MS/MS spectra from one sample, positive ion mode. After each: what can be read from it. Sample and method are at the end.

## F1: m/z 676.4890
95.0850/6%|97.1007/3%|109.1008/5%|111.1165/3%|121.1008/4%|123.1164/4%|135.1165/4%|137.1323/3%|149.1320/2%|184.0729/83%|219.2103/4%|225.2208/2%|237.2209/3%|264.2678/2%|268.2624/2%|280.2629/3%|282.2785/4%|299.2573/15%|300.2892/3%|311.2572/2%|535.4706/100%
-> Composition C36H71NO8P+; not identified further. Likely class: Glycerophospholipids. Confidence 1.00. It comes off at 1106 s.
Peaks: 95.0850 C7H11+; 109.1008 C8H13+; 135.1165 C10H15+; 184.0729 C5H15NO4P+; 282.2785 C18H36NO+; 299.2573 C18H35O3+; 535.4706 C34H63O4+

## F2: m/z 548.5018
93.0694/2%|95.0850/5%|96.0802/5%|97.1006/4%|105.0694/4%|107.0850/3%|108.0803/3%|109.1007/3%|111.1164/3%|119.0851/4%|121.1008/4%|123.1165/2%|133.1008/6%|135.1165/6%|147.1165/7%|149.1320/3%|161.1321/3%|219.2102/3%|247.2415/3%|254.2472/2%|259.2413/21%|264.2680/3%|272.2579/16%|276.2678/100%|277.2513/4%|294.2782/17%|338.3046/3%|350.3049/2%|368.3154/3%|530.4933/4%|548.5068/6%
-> Composition C35H66NO3+; not identified further. Confidence 1.00. It comes off at 1112 s.
Peaks: 95.0850 C7H11+; 96.0802 C6H10N+; 97.1006 C7H13+; 121.1008 C9H13+; 133.1008 C10H13+; 135.1165 C10H15+; 147.1165 C11H15+; 259.2413 C19H31+; 272.2579 C16H34NO2+; 276.2678 C19H34N+; 294.2782 C19H36NO+; 548.5068 precursor

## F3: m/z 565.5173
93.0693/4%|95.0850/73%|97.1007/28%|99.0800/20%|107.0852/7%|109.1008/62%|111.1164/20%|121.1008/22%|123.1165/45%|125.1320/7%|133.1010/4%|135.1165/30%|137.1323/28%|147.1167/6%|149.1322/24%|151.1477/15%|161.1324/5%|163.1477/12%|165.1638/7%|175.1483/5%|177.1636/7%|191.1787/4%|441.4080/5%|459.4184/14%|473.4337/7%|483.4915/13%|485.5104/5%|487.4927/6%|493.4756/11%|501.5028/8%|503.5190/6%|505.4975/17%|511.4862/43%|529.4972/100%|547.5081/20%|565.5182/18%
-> Composition C36H69O4+; not identified further. Likely class: Fatty Acyls. Confidence 1.00. It comes off at 1023 s.
Peaks: 93.0693 C7H9+; 95.0850 C7H11+; 97.1007 C7H13+; 99.0800 C6H11O+; 107.0852 C8H11+; 109.1008 C8H13+; 111.1164 C8H15+; 121.1008 C9H13+; 123.1165 C9H15+; 125.1320 C9H17+; 133.1010 C10H13+; 135.1165 C10H15+; 137.1323 C10H17+; 147.1167 C11H15+; 149.1322 C11H17+; 151.1477 C11H19+; 161.1324 C12H17+; 163.1477 C12H19+; 165.1638 C12H21+; 175.1483 C13H19+; 177.1636 C13H21+; 191.1787 C14H23+; 483.4915 C35H63+ (CH6O4 lost); 493.4756 C36H61+ (H8O4 lost); 501.5028 C35H65O+ (CH2O2 + H2O lost); 503.5190 C35H67O+ (CH2O3 lost); 505.4975 C34H65O2+ (C2H4O2 lost); 511.4862 C36H63O+ (3 H2O lost); 529.4972 C36H65O2+ (2 H2O lost); 547.5081 C36H67O3+ (H2O lost); 565.5182 precursor

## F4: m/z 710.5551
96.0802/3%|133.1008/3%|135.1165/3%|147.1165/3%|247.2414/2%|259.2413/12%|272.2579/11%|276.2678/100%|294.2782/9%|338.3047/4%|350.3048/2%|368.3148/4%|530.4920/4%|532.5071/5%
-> Level 3: related to HexCer 34:3;O2, with +CH2 (+14.0157 Da). Likely C41H75NO8, observed as [M+H]+. Probably one more CH2 (methylated form or homolog); the site is not known. The link is tentative. It comes off at 1118 s.
Peaks: 133.1008 C10H13+; 135.1165 C10H15+; 147.1165 C11H15+; 247.2414 C18H31+; 259.2413 C19H31+; 272.2579 C16H34NO2+; 276.2678 C19H34N+; 294.2782 C19H36NO+; 338.3047 C21H40NO2+; 350.3048 C22H40NO2+; 368.3148 C22H42NO3+; 530.4920 C35H64NO2+; 532.5071 C35H66NO2+

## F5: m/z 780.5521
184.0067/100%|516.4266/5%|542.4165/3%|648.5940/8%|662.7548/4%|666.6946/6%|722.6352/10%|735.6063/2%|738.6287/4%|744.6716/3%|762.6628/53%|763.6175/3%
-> Composition C44H79NO8P+; not identified further. Confidence 0.92. It comes off at 1035 s.
Peaks: 648.5940 C41H78NO4+

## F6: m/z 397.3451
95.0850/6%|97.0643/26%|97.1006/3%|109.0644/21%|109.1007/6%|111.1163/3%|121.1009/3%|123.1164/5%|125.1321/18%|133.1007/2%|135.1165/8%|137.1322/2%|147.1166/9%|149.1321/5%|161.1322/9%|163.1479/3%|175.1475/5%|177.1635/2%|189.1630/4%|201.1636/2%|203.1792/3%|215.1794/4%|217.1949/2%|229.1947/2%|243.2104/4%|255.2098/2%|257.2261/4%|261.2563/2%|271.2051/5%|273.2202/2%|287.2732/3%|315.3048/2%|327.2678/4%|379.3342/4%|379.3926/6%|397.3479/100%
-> Composition C28H45O+; not identified further. Likely class: Steroids and steroid derivatives. Confidence 1.00. It comes off at 1107 s.
Peaks: 95.0850 C7H11+; 97.0643 C6H9O+; 97.1006 C7H13+; 109.0644 C7H9O+; 109.1007 C8H13+; 111.1163 C8H15+; 121.1009 C9H13+; 123.1164 C9H15+; 125.1321 C9H17+; 133.1007 C10H13+; 135.1165 C10H15+; 137.1322 C10H17+; 147.1166 C11H15+; 149.1321 C11H17+; 161.1322 C12H17+; 163.1479 C12H19+; 175.1475 C13H19+; 177.1635 C13H21+; 189.1630 C14H21+; 201.1636 C15H21+; 203.1792 C15H23+; 215.1794 C16H23+; 217.1949 C16H25+; 229.1947 C17H25+; 243.2104 C18H27+; 255.2098 C19H27+; 257.2261 C19H29+; 261.2563 C19H33+; 271.2051 C19H27O+; 273.2202 C19H29O+; 287.2732 C21H35+; 315.3048 C23H39+ (C5H6O lost); 327.2678 C23H35O+ (C5H10 lost); 379.3342 C28H43+ (H2O lost); 397.3479 precursor

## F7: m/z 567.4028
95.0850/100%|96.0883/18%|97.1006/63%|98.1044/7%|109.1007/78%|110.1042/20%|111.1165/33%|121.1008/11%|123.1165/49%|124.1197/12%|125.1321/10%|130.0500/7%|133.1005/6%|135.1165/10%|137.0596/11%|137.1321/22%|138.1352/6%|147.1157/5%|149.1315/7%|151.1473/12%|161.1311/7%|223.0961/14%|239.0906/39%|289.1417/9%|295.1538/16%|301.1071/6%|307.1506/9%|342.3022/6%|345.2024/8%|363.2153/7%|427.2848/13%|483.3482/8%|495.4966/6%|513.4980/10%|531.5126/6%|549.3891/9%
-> Likely formula C36H54O5 ([M+H]+, ion C36H55O5+). Confidence 0.94. It comes off at 1097 s.
Peaks: 95.0850 C7H11+; 97.1006 C7H13+; 109.1007 C8H13+; 111.1165 C8H15+; 121.1008 C9H13+; 123.1165 C9H15+; 125.1321 C9H17+; 133.1005 C10H13+; 135.1165 C10H15+; 137.0596 C8H9O2+; 137.1321 C10H17+; 147.1157 C11H15+; 149.1315 C11H17+; 151.1473 C11H19+; 161.1311 C12H17+; 223.0961 C12H15O4+; 239.0906 C12H15O5+; 289.1417 C17H21O4+; 295.1538 C16H23O5+; 301.1071 C17H17O5+; 363.2153 C21H31O5+; 427.2848 C27H39O4+

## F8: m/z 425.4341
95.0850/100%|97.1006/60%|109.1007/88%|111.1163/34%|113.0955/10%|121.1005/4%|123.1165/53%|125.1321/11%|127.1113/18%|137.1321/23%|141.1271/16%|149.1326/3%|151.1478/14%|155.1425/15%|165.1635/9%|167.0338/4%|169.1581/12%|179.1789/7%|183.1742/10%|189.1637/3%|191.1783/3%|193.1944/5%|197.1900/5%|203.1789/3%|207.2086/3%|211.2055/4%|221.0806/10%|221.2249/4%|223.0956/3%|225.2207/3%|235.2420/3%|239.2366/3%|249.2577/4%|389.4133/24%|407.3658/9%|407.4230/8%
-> Likely formula C28H56O2 ([M+H]+, ion C28H57O2+). Likely class: Fatty Acyls. Confidence 0.99. It comes off at 1072 s.
Peaks: 95.0850 C7H11+; 97.1006 C7H13+; 109.1007 C8H13+; 111.1163 C8H15+; 113.0955 C7H13O+; 123.1165 C9H15+; 125.1321 C9H17+; 127.1113 C8H15O+; 137.1321 C10H17+; 141.1271 C9H17O+; 151.1478 C11H19+; 155.1425 C10H19O+; 165.1635 C12H21+; 169.1581 C11H21O+; 179.1789 C13H23+; 183.1742 C12H23O+; 193.1944 C14H25+; 197.1900 C13H25O+; 211.2055 C14H27O+; 221.2249 C16H29+; 389.4133 C28H53+ (2 H2O lost); 407.4230 C28H55O+ (H2O lost)

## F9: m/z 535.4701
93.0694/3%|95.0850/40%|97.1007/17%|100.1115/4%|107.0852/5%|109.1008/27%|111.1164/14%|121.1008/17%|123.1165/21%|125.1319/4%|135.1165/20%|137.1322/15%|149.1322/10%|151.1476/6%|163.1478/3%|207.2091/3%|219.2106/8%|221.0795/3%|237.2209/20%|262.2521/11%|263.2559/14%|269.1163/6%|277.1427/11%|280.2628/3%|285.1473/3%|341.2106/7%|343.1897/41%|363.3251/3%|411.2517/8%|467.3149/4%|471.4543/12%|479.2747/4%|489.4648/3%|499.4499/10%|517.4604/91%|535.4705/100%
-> Composition C34H63O4+; not identified further. Likely class: Fatty Acyls. Confidence 0.98. It comes off at 1083 s.
Peaks: 95.0850 C7H11+; 97.1007 C7H13+; 107.0852 C8H11+; 109.1008 C8H13+; 111.1164 C8H15+; 121.1008 C9H13+; 123.1165 C9H15+; 125.1319 C9H17+; 135.1165 C10H15+; 137.1322 C10H17+; 149.1322 C11H17+; 151.1476 C11H19+; 219.2106 C16H27+; 237.2209 C16H29O+; 471.4543 C33H59O+ (CH2O2 + H2O lost); 499.4499 C34H59O2+ (2 H2O lost); 517.4604 C34H61O3+ (H2O lost); 535.4705 precursor

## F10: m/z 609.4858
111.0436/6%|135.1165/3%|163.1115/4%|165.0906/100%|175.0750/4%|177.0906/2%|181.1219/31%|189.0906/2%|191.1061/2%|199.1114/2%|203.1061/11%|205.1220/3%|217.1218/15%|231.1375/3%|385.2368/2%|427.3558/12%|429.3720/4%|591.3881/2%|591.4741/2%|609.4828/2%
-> Tentative composition C40H65O4+. Confidence 0.81. It comes off at 1047 s.
Peaks: 111.0436 C6H7O2+; 163.1115 C11H15O+; 165.0906 C10H13O2+; 181.1219 C11H17O2+; 203.1061 C13H15O2+; 217.1218 C14H17O2+; 427.3558 C29H47O2+; 609.4828 precursor

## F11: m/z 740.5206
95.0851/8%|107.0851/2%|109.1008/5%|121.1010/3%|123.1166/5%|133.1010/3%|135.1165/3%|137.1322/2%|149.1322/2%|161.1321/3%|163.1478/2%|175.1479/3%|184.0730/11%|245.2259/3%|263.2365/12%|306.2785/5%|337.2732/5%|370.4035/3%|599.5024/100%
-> Composition C41H75NO8P+; not identified further. Likely class: Glycerophospholipids. Confidence 1.00. It comes off at 1117 s.
Peaks: 95.0851 C7H11+; 109.1008 C8H13+; 123.1166 C9H15+; 184.0730 C5H15NO4P+; 263.2365 C18H31O+; 306.2785 C20H36NO+; 337.2732 C21H37O3+; 599.5024 C39H67O4+

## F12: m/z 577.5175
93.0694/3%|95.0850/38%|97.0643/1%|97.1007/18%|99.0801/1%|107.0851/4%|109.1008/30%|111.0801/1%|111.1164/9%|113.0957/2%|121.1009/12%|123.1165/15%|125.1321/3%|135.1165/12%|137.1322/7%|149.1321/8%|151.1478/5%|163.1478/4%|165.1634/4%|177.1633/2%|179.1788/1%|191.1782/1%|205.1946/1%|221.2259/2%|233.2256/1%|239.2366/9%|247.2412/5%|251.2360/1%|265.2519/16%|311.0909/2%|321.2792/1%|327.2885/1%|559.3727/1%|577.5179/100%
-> Composition C37H69O4+; not identified further. Likely class: Glycerolipids. Confidence 1.00. It comes off at 1064 s.
Peaks: 93.0694 C7H9+; 95.0850 C7H11+; 97.1007 C7H13+; 107.0851 C8H11+; 109.1008 C8H13+; 111.1164 C8H15+; 113.0957 C7H13O+; 121.1009 C9H13+; 123.1165 C9H15+; 125.1321 C9H17+; 135.1165 C10H15+; 137.1322 C10H17+; 149.1321 C11H17+; 151.1478 C11H19+; 163.1478 C12H19+; 165.1634 C12H21+; 177.1633 C13H21+; 221.2259 C16H29+; 239.2366 C16H31O+; 247.2412 C18H31+; 265.2519 C18H33O+; 577.5179 precursor

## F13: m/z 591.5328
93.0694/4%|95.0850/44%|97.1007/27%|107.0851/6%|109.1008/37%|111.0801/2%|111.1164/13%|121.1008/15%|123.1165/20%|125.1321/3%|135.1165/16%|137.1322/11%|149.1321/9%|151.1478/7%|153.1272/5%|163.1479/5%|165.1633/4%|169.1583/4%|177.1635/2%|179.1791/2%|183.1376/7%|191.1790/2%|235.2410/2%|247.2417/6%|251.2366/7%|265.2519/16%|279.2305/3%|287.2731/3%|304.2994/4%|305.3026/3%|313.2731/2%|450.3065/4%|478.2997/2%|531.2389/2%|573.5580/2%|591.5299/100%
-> Likely formula C38H72O5 ([M+H-H2O]+, ion C38H71O4+). Likely class: Glycerolipids. Confidence 0.93. It comes off at 1107 s.
Peaks: 93.0694 C7H9+; 95.0850 C7H11+; 97.1007 C7H13+; 107.0851 C8H11+; 109.1008 C8H13+; 111.0801 C7H11O+; 111.1164 C8H15+; 121.1008 C9H13+; 123.1165 C9H15+; 125.1321 C9H17+; 135.1165 C10H15+; 137.1322 C10H17+; 149.1321 C11H17+; 151.1478 C11H19+; 153.1272 C10H17O+; 163.1479 C12H19+; 165.1633 C12H21+; 169.1583 C11H21O+; 177.1635 C13H21+; 179.1791 C13H23+; 183.1376 C11H19O2+; 191.1790 C14H23+; 235.2410 C17H31+; 247.2417 C18H31+; 251.2366 C17H31O+; 265.2519 C18H33O+; 279.2305 C18H31O2+; 287.2731 C21H35+; 591.5299 precursor

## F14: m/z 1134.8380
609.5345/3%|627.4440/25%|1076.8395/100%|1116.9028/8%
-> No confident match or formula. It comes off at 993 s.

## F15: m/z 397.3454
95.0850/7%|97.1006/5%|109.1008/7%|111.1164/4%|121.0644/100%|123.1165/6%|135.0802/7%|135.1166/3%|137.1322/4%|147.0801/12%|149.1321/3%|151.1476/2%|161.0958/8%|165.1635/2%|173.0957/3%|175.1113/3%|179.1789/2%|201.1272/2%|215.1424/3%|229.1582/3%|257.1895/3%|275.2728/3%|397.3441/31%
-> Tentative composition C28H45O+. Confidence 0.81. It comes off at 1031 s.
Peaks: 95.0850 C7H11+; 97.1006 C7H13+; 109.1008 C8H13+; 111.1164 C8H15+; 121.0644 C8H9O+; 123.1165 C9H15+; 135.0802 C9H11O+; 147.0801 C10H11O+; 161.0958 C11H13O+; 397.3441 precursor

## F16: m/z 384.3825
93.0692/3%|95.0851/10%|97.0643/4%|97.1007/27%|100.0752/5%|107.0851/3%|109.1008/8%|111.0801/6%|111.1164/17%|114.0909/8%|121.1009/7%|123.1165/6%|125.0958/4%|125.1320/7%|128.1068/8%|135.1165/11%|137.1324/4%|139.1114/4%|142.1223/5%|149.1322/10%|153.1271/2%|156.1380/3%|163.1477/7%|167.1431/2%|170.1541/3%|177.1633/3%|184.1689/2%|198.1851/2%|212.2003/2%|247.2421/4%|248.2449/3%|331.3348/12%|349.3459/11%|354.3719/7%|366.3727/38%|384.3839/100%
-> Composition C24H50NO2+; not identified further. Confidence 0.99. It comes off at 1087 s.
Peaks: 93.0692 C7H9+; 95.0851 C7H11+; 97.0643 C6H9O+; 97.1007 C7H13+; 100.0752 C5H10NO+; 107.0851 C8H11+; 109.1008 C8H13+; 111.0801 C7H11O+; 111.1164 C8H15+; 114.0909 C6H12NO+; 121.1009 C9H13+; 123.1165 C9H15+; 125.0958 C8H13O+; 125.1320 C9H17+; 128.1068 C7H14NO+; 135.1165 C10H15+; 137.1324 C10H17+; 139.1114 C9H15O+; 142.1223 C8H16NO+; 149.1322 C11H17+; 153.1271 C10H17O+; 156.1380 C9H18NO+; 163.1477 C12H19+; 167.1431 C11H19O+; 170.1541 C10H20NO+; 177.1633 C13H21+; 184.1689 C11H22NO+; 198.1851 C12H24NO+; 212.2003 C13H26NO+; 331.3348 C24H43+ (2 H2O + NH3 lost); 349.3459 C24H45O+ (H2O + NH3 lost); 354.3719 C23H48NO+ (CH2O lost); 366.3727 C24H48NO+ (H2O lost); 384.3839 precursor

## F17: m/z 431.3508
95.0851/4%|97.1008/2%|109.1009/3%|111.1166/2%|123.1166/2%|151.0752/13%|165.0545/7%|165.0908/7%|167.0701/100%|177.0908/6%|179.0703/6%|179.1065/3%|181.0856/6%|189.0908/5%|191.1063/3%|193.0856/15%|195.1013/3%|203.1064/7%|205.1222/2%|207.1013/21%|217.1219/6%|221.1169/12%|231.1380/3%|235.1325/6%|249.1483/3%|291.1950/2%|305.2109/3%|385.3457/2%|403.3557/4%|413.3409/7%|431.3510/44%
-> Composition C28H47O3+; not identified further. Confidence 0.99. It comes off at 986 s.
Peaks: 151.0752 C9H11O2+; 165.0545 C9H9O3+; 165.0908 C10H13O2+; 167.0701 C9H11O3+; 177.0908 C11H13O2+; 179.0703 C10H11O3+; 181.0856 C10H13O3+; 189.0908 C12H13O2+; 193.0856 C11H13O3+; 203.1064 C13H15O2+; 207.1013 C12H15O3+; 217.1219 C14H17O2+; 221.1169 C13H17O3+; 235.1325 C14H19O3+; 413.3409 C28H45O2+ (H2O lost); 431.3510 precursor

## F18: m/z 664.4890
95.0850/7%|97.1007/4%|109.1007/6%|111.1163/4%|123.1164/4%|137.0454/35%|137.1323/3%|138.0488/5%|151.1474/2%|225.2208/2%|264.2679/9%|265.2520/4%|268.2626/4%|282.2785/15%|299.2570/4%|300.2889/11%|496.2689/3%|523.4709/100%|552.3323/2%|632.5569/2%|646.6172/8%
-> Level 3: PE 30:0 | C35H70NO8P | [M+H]+. It comes off at 1114 s.
Peaks: 95.0850 C7H11+; 109.1007 C8H13+; 264.2679 C18H34N+; 282.2785 C18H36NO+; 300.2889 C18H38NO2+; 523.4709 C33H63O4+

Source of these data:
Source given for the study: soil microbial community
Instrument: LTQ Orbitrap Velos Pro
This injection: time: 90 min after wet-up; method: LC-MS/MS positive mode, reversed-phase lipidomics; material: arid grassland soil; treatment: rewetting with water to 19% gravimetric water
Dataset: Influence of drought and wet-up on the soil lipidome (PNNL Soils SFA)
